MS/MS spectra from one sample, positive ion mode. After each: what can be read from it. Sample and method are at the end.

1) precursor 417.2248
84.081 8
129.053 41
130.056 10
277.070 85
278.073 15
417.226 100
Ion C22H34NaO6+, likely [M+Na]+ of C22H34O6; structure open. Likely class: Benzene and substituted derivatives. Eluted at 5.5 min.
Fragment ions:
  417.226 precursor
  277.070 C12H14NaO6+ (loss of C10H20)
  129.053 C4H10NaO3+
Possible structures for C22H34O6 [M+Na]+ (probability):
  CCCCCCCCCCOC(=O)c1ccccc1C(=O)OCCOCCO 48%
  not listed 52%

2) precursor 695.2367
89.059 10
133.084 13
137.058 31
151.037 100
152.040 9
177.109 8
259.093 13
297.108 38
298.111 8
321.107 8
Best formula C36H29F3N8O4 as [M+H]+; not identified further. Eluted at 3.5 min.

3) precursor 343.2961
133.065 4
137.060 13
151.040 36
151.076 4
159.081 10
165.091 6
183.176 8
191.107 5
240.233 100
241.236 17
Composition C19H39N2O3+; not identified further. Likely class: Carboxylic acids and derivatives. Eluted at 3.6 min.
Fragment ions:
  240.233 C15H30NO+ (loss of C4H9NO2)
  183.176 C12H23O+ (loss of C7H16N2O2)
  165.091 C10H13O2+ (loss of C9H26N2O)
  159.081 C11H11O+ (loss of C8H28N2O2)
  151.076 C9H11O2+ (loss of C10H28N2O)
  137.060 C8H9O2+
  133.065 C9H9O+

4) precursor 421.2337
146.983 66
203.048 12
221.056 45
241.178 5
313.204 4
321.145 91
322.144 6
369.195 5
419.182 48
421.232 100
[M+Na]+, C18H39O7P, CCCCOCCOP(=O)(OCCOCCCC)OCCOCCCC, Tri(butoxyethyl)phosphate [level 2]. Class: Organic acids and derivatives / Organic phosphoric acids and derivatives. Eluted at 5.1 min.
Fragment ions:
  421.232 precursor
  321.145 C12H27NaO6P+ (loss of C6H12O)
  241.178 C12H26NaO3+ (loss of C6H13O4P)
  221.056 C6H15NaO5P+
  146.983 C2H5NaO4P+

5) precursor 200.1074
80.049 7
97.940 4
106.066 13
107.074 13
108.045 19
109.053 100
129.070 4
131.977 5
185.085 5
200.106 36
Ion C13H14NO+, likely [M+H]+ of C13H13NO; structure open. Likely class: Benzene and substituted derivatives. Eluted at 3.6 min.
Fragment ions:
  200.106 precursor
  129.070 C10H9+ (loss of C3H5NO)
  109.053 C6H7NO+•
  108.045 C6H6NO+ (loss of C7H8)
  107.074 C7H9N+•
  106.066 C7H8N+ (loss of C6H6O)
  80.049 C5H6N+ (loss of C8H8O)
